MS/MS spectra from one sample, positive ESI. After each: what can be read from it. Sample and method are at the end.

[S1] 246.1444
228.1342 100 C10H18N3O3+ loss of H2O
183.1127 59 C9H15N2O2+ loss of CH5NO2
229.1181 50 C10H17N2O4+ loss of NH3
174.1026 23 C10H12N3+ loss of H8O4
118.0862 22 C5H12NO2+ loss of C5H8N2O2
84.0443 13 C4H6NO+ loss of C6H14N2O3
83.0603 12 C4H7N2+ loss of C6H13NO4
72.0807 11 C4H10N+ loss of C6H10N2O4
202.0975 11
200.0814 9
182.1285 8 C9H16N3O+ loss of CH2O2 + H2O
101.0708 5 C4H9N2O+ loss of C6H11NO3
211.1076 4 C10H15N2O3+ loss of H2O + NH3
228.0752 3
218.0927 3
200.1468 2
80.0493 2
Annotation?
C10H20N3O4+; most likely C10H19N3O4 as [M+H]+. No structure assigned. Retention time: 269 s.
Ranked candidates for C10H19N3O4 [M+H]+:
  Glutaminyl-Valine, CC(C)C(NC(=O)C(N)CCC(N)=O)C(=O)O: 0.24
  not listed: 0.76

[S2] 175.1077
129.1022 100 C6H13N2O+ loss of CH2O2
118.0862 85 C5H12NO2+ loss of C2H3NO
72.0808 80 C4H10N+ loss of C3H5NO3
175.1094 10 C7H15N2O3+ precursor
157.0972 3 C7H13N2O2+ loss of H2O
55.0547 3 C4H7+ loss of C3H8N2O3
130.0322 2
63.9309 2
60.0562 2
Annotation?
Putatively Gly-Val (C7H14N2O3, [M+H]+): CC(C)C(N=C(O)CN)C(=O)O The spectrum does not separate it from CC(CC(N)=O)NC(C)C(=O)O. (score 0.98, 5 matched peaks). Retention time: 269 s.

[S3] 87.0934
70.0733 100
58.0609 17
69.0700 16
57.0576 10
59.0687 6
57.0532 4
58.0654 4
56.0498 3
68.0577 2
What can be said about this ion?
No annotation. Retention time: 270 s.

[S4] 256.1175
256.1181 100 C12H18NO5+ precursor
238.1068 19 C12H16NO4+ loss of H2O
156.0654 14 C7H10NO3+ loss of C5H8O2
101.0597 10 C5H9O2+ loss of C7H9NO3
81.0334 8 C5H5O+ loss of C7H13NO4
138.0550 7 C7H8NO2+ loss of C5H10O3
239.1019 4
196.0721 3 C10H12O4+•
55.0544 3 C4H7+
139.0505 2
83.0491 2 C5H7O+ loss of C7H11NO4
210.1125 2 C11H16NO3+ loss of CH2O2
140.0538 1
70.0655 1 C4H8N+ loss of C8H10O5
159.0766 1
113.0713 1
238.0708 1
97.0282 1
238.1428 1
59.0495 1
Identity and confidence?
The ion is C12H18NO5+. Retention time: 272 s.

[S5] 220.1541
220.1538 100 C10H22NO4+ precursor
202.1437 16 C10H20NO3+ loss of H2O
85.0649 10 C5H9O+ loss of C5H13NO3
184.1333 9 C10H18NO2+ loss of 2 H2O
100.0756 5 C5H10NO+ loss of C5H12O3
101.0596 5 C5H9O2+ loss of C5H13NO2
118.0859 3 C5H12NO2+ loss of C5H10O2
102.0912 3 C5H12NO+ loss of C5H10O3
85.0693 2
174.1122 2 C8H16NO3+ loss of C2H6O
202.1076 2
84.0810 1 C5H10N+ loss of C5H12O4
167.0916 1
53.9851 1
97.8559 1
Best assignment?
C10H22NO4+; most likely C10H21NO4 as [M+H]+. No structure assigned. Retention time: 273 s.

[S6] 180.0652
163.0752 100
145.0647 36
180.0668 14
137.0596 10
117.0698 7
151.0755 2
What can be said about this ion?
No annotation. Retention time: 274 s.

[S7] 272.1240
272.1242 100 C11H18N3O5+ precursor
254.1141 34 C11H16N3O4+ loss of H2O
242.1133 15 C10H16N3O4+ loss of CH2O
212.1027 13 C9H14N3O3+ loss of C2H4O2
241.8357 2
168.0774 2 C7H10N3O2+ loss of C4H8O3
256.2112 2
166.0635 2
269.1706 2
197.9953 2
Best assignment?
C11H18N3O5+; most likely C11H17N3O5 as [M+H]+. No structure assigned. Retention time: 279 s.

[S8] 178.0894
133.0317 100 C5H9O2S+ loss of C2H7N
178.0892 52 C7H16NO2S+ precursor
132.0841 26 C6H14NS+ loss of CH2O2
130.0863 18 C6H12NO2+ loss of CH4S
84.0808 11 C5H10N+ loss of C2H6O2S
88.0215 9 C3H6NS+ loss of C4H10O2
102.0548 5 C4H8NO2+ loss of C3H8S
58.0654 3
87.0260 3
61.0109 3
Which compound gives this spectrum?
C7H16NO2S+; most likely C7H15NO2S as [M+H]+. No structure assigned. Likely class: Carboxylic acids and derivatives. Retention time: 281 s.
Ranked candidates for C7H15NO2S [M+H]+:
  2-(dimethylamino)-4-methylsulfanylbutanoic acid, CSCCC(C(=O)O)N(C)C: 0.35
  2-(ethylamino)-4-methylsulfanylbutanoic acid, CCNC(CCSC)C(=O)O: 0.06
  not listed: 0.59

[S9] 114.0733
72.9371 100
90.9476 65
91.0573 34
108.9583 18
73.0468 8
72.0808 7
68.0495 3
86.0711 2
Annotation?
No confident match or formula. Retention time: 284 s.

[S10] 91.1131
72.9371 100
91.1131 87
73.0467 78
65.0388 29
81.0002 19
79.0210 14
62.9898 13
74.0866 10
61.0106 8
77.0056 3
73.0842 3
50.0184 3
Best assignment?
Not annotated. Retention time: 290 s.

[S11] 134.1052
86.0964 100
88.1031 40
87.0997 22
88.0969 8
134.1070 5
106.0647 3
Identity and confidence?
No annotation. Retention time: 290 s.

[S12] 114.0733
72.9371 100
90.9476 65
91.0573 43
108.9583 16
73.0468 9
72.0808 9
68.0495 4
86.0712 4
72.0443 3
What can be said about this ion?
No confident match or formula. Retention time: 291 s.

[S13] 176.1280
130.1226 100 C7H16NO+ loss of CH2O2
176.1278 26 C8H18NO3+ precursor
112.0756 4 C6H10NO+ loss of C2H8O2
101.0596 3
62.0603 3
158.1176 3
158.0813 3
112.1125 3
140.1066 2
171.9298 2
130.0654 2
What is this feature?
C8H18NO3+; most likely C8H17NO3 as [M+H]+. No structure assigned. Likely class: Carboxylic acids and derivatives. Retention time: 292 s.
Ranked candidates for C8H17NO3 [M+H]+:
  2-(1-hydroxypropan-2-ylamino)-3-methylbutanoic acid, CC(CO)NC(C(=O)O)C(C)C: 0.18
  not listed: 0.82

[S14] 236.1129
88.0756 100 C4H10NO+ loss of C5H8O5
236.1125 70 C9H18NO6+ precursor
70.0652 43 C4H8N+ loss of C5H10O6
192.1228 34 C8H18NO4+ loss of CO2
174.1128 16 C8H16NO3+ loss of CH2O3
71.0491 3
Identity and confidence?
The ion is C9H18NO6+. Retention time: 294 s.

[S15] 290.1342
290.1342 100 C11H20N3O6+ precursor
272.1242 18 C11H18N3O5+ loss of H2O
230.1135 11 C9H16N3O4+ loss of C2H4O2
242.1141 6 C10H16N3O4+ loss of CH4O2
272.1512 3
200.1028 3 C8H14N3O3+ loss of C3H6O3
144.0658 2 C6H10NO3+ loss of C5H10N2O3
266.8256 2
212.1032 2 C9H14N3O3+ loss of C2H6O3
146.0929 2 C5H12N3O2+ loss of C6H8O4
218.1807 2
156.8936 2
53.9228 1
51.9511 1
Identity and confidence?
C11H20N3O6+; most likely C11H19N3O6 as [M+H]+. No structure assigned. Retention time: 294 s.

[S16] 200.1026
200.1036 100 C8H14N3O3+ precursor
182.0924 54 C8H12N3O2+ loss of H2O
154.0972 33 C7H12N3O+ loss of CH2O2
87.0440 7 C4H7O2+ loss of C4H7N3O
114.0662 5 C4H8N3O+ loss of C4H6O2
126.0550 4 C6H8NO2+ loss of C2H6N2O
74.0966 2 C4H12N+ loss of C4H2N2O3
154.1590 2
86.0601 2
92.0808 1
137.0714 1
What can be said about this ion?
The ion is C8H14N3O3+. Retention time: 295 s.

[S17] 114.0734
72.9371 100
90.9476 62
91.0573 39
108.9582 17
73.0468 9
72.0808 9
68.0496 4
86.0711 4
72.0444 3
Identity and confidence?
Not annotated. Retention time: 298 s.

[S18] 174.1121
174.1124 100 C8H16NO3+ precursor
110.0964 51 C7H12N+ loss of CH2O2 + H2O
156.1018 43 C8H14NO2+ loss of H2O
128.1069 40 C7H14NO+ loss of CH2O2
128.0706 12 C6H10NO2+ loss of C2H6O
132.0804 12
70.0652 11 C4H8N+ loss of C4H8O3
156.0657 11
84.0444 10 C4H6NO+ loss of C4H10O2
92.0810 7
60.0448 5
55.0546 4
What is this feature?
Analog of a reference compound (CC(O)CNC(C)C(=O)O); mass difference +26.0157, +C2H2. Formula C8H15NO3, [M+H]+. Suggests C2H2 more (two carbons and a double bond). The link is tentative. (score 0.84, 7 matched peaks). Retention time: 299 s.

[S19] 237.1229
237.1232 100 C12H17N2O3+ precursor
220.0966 68 C12H14NO3+ loss of NH3
146.0600 26 C9H8NO+ loss of C3H9NO2
137.0596 18 C8H9O2+ loss of C4H8N2O
108.0442 11 C6H6NO+ loss of C6H11NO2
161.0592 10 C10H9O2+ loss of C2H8N2O
191.0825 7
130.0496 6 C5H8NO3+ loss of C7H9N
220.1184 2
84.0442 2
203.0686 2
175.0759 2
213.9220 2
126.0548 1
Annotation?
The ion is C12H17N2O3+. Retention time: 301 s.

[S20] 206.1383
160.1331 100 C8H18NO2+ loss of CH2O2
206.1387 75 C9H20NO4+ precursor
116.0527 16
160.0424 8
188.1279 4 C9H18NO3+ loss of H2O
66.9967 3
142.1224 3
99.9967 3
143.1865 2
59.9756 2
Which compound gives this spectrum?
C9H20NO4+; most likely C9H19NO4 as [M+H]+. No structure assigned. Retention time: 302 s.
Ranked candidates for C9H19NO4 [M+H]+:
  CCC(C)C(NC(C)C(O)O)C(=O)O: 0.19
  CC(C)CC(NC(C)C(O)O)C(=O)O: 0.04
  not listed: 0.77

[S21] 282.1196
150.0775 100 C6H8N5+ loss of C5H8O4
282.1201 15 C11H16N5O4+ precursor
Best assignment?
The ion is C11H16N5O4+. Retention time: 305 s.

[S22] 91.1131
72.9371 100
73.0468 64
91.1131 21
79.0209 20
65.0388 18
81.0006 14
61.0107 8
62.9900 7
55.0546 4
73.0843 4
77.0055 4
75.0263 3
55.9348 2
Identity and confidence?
Unknown. Retention time: 311 s.

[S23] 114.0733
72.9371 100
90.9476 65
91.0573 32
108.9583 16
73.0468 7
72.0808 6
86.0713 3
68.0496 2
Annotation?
Unassigned. Retention time: 317 s.

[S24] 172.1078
172.1082 100 C7H14N3O2+ precursor
130.0862 18 C6H12NO2+ loss of CH2N2
70.0651 5 C4H8N+ loss of C3H6N2O2
89.0709 4 C3H9N2O+ loss of C4H5NO
154.0978 3 C7H12N3O+ loss of H2O
72.0445 3 C3H6NO+ loss of C4H8N2O
112.0757 3 C6H10NO+ loss of CH4N2O
126.0914 3
154.0865 2
86.0599 1 C4H8NO+ loss of C3H6N2O
90.0740 1
73.0477 1
56.0205 1
63.0732 1
94.0648 1 C6H8N+ loss of CH6N2O2
118.0031 1
79.9058 1
82.9266 1
Annotation?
C7H14N3O2+; most likely C7H13N3O2 as [M+H]+. No structure assigned. Retention time: 318 s.
Ranked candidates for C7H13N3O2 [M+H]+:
  2-(1-carbamimidoylpyrrolidin-2-yl)acetic acid, N=C(N)N1CCCC1CC(=O)O: 0.25
  not listed: 0.75

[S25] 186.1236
186.1239 100 C8H16N3O2+ precursor
114.0662 13 C4H8N3O+ loss of C4H8O
126.0548 4 C6H8NO2+ loss of C2H8N2
140.1074 4
84.0445 4 C4H6NO+ loss of C4H10N2O
73.0647 4 C4H9O+ loss of C4H7N3O
168.1129 3 C8H14N3O+ loss of H2O
128.0707 2 C6H10NO2+ loss of C2H6N2
55.0546 2 C4H7+ loss of C4H9N3O2
138.0549 2
158.0815 1
140.0707 1 C7H10NO2+ loss of CH6N2
168.0660 1
86.0714 1 C3H8N3+ loss of C5H8O2
144.0656 1
86.0962 1 C5H12N+ loss of C3H4N2O2
140.1170 1
85.0284 1 C4H5O2+ loss of C4H11N3
115.0865 1 C5H11N2O+ loss of C3H5NO
130.0499 1
168.0462 1
112.0756 1 C6H10NO+ loss of C2H6N2O
Best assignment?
The ion is C8H16N3O2+. Retention time: 321 s.

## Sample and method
Organism: Homo sapiens
Preparation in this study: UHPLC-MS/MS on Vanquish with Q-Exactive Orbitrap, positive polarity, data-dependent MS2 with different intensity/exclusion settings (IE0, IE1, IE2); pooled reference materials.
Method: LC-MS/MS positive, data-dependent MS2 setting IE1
Material: stool
Extract: wet
Treatment: vegan diet
Project: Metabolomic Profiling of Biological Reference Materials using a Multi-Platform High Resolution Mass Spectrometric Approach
